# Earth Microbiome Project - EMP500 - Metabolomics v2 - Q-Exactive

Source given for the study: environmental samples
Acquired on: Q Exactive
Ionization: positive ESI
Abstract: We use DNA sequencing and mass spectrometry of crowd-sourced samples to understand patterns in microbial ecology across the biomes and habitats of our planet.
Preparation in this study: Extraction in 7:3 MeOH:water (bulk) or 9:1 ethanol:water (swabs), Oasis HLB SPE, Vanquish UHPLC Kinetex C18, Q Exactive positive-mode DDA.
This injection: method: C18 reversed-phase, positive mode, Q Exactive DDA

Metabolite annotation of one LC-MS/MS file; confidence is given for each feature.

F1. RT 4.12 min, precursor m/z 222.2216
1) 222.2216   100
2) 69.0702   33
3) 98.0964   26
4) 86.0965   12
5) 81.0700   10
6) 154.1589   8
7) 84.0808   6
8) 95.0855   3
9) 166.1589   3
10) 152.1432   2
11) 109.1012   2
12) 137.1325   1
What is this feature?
Ion C15H28N+, likely [M+H]+ of C15H27N; structure open. Class: Organonitrogen compounds. Confidence 0.94.
Peak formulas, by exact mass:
  69.0702 C5H9+
  81.0700 C6H9+
  84.0808 C5H10N+
  86.0965 C5H12N+
  95.0855 C7H11+
  98.0964 C6H12N+
  109.1012 C8H13+
  137.1325 C10H17+
  152.1432 C10H18N+
  154.1589 C10H20N+
  166.1589 C11H20N+
  222.2216 precursor
Structure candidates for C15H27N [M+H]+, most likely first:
  0.34 3-methyl-N,N-bis(3-methylbut-2-enyl)but-2-en-1-amine, CC(C)=CCN(CC=C(C)C)CC=C(C)C
  0.66 other

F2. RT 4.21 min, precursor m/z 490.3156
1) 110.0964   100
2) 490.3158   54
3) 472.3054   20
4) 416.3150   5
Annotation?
Composition C28H44NO6+; not identified further. Confidence 1.00.
Peak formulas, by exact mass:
  110.0964 C7H12N+
  416.3150 C26H42NO3+
  472.3054 C28H42NO5+
  490.3158 precursor

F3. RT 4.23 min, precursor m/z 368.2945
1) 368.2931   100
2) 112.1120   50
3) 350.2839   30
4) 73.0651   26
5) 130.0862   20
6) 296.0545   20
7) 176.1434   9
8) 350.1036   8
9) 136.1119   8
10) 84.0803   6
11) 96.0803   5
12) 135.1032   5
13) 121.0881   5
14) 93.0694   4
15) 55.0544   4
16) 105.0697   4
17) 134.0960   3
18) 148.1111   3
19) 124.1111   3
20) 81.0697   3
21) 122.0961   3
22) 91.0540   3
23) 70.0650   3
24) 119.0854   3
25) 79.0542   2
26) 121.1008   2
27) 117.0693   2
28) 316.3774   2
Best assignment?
Tentative composition C25H38NO+. Confidence 0.69.
Peak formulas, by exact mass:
  55.0544 C4H7+
  70.0650 C4H8N+
  73.0651 C4H9O+
  79.0542 C6H7+
  81.0697 C6H9+
  84.0803 C5H10N+
  91.0540 C7H7+
  93.0694 C7H9+
  96.0803 C6H10N+
  105.0697 C8H9+
  112.1120 C7H14N+
  117.0693 C9H9+
  119.0854 C9H11+
  121.0881 C8H11N+•
  121.1008 C9H13+
  122.0961 C8H12N+
  124.1111 C8H14N+
  134.0960 C9H12N+
  135.1032 C9H13N+•
  136.1119 C9H14N+
  148.1111 C10H14N+
  176.1434 C12H18N+
  350.2839 C25H36N+
  368.2931 precursor

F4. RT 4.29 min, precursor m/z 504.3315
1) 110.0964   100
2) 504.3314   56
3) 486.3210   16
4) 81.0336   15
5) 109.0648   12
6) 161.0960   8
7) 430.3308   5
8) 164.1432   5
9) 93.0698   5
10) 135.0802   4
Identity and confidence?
Composition C29H46NO6+; not identified further. Confidence 1.00.
Peak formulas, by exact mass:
  81.0336 C5H5O+
  93.0698 C7H9+
  109.0648 C7H9O+
  110.0964 C7H12N+
  135.0802 C9H11O+
  161.0960 C11H13O+
  164.1432 C11H18N+
  430.3308 C27H44NO3+
  486.3210 C29H44NO5+
  504.3314 precursor

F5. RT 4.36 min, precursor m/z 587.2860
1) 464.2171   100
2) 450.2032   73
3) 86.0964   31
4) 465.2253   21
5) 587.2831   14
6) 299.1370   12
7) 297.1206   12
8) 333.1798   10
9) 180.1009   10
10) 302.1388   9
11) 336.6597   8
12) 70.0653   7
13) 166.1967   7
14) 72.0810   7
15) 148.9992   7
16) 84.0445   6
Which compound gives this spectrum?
Ion C33H39N4O6+, likely [M+H]+ of C33H38N4O6; structure open. Class: Tetrapyrroles and derivatives. Confidence 0.93.
Peak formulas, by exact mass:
  70.0653 C4H8N+
  72.0810 C4H10N+
  84.0445 C4H6NO+
  86.0964 C5H12N+
  180.1009 C10H14NO2+
  297.1206 C14H19NO6+•
  299.1370 C14H21NO6+•
  302.1388 C17H20NO4+
  333.1798 C18H25N2O4+
  464.2171 C26H30N3O5+
  587.2831 precursor
Structure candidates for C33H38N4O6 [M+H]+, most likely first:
  0.30 C=CC1=C(C)C(Cc2[nH]c(C=c3[nH]c(=CC4=NC(=O)C(C)C4=CC)c(C)c3CCC(=O)O)c(CCC(=O)O)c2C)NC1=O
  0.70 other

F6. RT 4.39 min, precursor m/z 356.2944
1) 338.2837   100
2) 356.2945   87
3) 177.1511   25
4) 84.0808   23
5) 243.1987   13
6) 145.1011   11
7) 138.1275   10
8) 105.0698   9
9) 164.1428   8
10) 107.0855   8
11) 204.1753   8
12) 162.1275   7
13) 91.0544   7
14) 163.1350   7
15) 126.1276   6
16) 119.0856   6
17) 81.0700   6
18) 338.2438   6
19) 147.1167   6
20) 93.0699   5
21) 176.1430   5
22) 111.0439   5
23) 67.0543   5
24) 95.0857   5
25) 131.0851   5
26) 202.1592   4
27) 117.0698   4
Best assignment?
Composition C24H38NO+; not identified further. Confidence 1.00.
Peak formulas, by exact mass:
  67.0543 C5H7+
  81.0700 C6H9+
  84.0808 C5H10N+
  91.0544 C7H7+
  93.0699 C7H9+
  95.0857 C7H11+
  105.0698 C8H9+
  107.0855 C8H11+
  117.0698 C9H9+
  119.0856 C9H11+
  126.1276 C8H16N+
  131.0851 C10H11+
  138.1275 C9H16N+
  145.1011 C11H13+
  147.1167 C11H15+
  162.1275 C11H16N+
  164.1428 C11H18N+
  176.1430 C12H18N+
  177.1511 C12H19N+•
  202.1592 C14H20N+
  204.1753 C14H22N+
  243.1987 C17H25N+•
  338.2837 C24H36N+
  356.2945 precursor
Structure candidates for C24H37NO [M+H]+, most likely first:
  0.11 CC12CCC(N3CCCCC3)=CC1=CCC1C2CCC2(C)C(O)CCC12
  0.09 CC12CCC(N3CCCC3)=CC1=CCC1C2CCC2(C)C1CCC2(C)O
  0.05 CC1C=C2CC(O)CCC2(C)C2CCC3(C)C(N4CCCC4)=CCC3C12
  0.75 other

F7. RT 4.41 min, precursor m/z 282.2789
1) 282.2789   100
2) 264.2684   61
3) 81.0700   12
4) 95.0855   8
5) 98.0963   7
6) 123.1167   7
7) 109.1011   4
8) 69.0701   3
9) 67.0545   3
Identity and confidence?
Ion C18H36NO+, likely [M+H]+ of C18H35NO; structure open. Confidence 0.94.
Peak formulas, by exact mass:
  67.0545 C5H7+
  69.0701 C5H9+
  81.0700 C6H9+
  95.0855 C7H11+
  98.0963 C6H12N+
  109.1011 C8H13+
  123.1167 C9H15+
  264.2684 C18H34N+
  282.2789 precursor

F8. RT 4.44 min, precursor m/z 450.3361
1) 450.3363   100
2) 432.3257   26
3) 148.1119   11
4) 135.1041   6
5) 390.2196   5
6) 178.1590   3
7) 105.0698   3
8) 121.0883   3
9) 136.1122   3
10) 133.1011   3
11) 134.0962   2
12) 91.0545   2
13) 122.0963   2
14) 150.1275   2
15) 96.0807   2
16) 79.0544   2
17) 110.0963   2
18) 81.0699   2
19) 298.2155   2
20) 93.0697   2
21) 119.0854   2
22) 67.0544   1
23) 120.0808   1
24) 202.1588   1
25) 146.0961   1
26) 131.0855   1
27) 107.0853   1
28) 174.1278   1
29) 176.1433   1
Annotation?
Tentative composition C30H44NO2+. Confidence 0.76.
Peak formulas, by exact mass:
  67.0544 C5H7+
  79.0544 C6H7+
  81.0699 C6H9+
  91.0545 C7H7+
  93.0697 C7H9+
  96.0807 C6H10N+
  105.0698 C8H9+
  107.0853 C8H11+
  110.0963 C7H12N+
  119.0854 C9H11+
  120.0808 C8H10N+
  121.0883 C8H11N+•
  122.0963 C8H12N+
  131.0855 C10H11+
  133.1011 C10H13+
  134.0962 C9H12N+
  135.1041 C9H13N+•
  136.1122 C9H14N+
  146.0961 C10H12N+
  148.1119 C10H14N+
  150.1275 C10H16N+
  174.1278 C12H16N+
  176.1433 C12H18N+
  178.1590 C12H20N+
  202.1588 C14H20N+
  298.2155 C20H28NO+
  432.3257 C30H42NO+
  450.3363 precursor
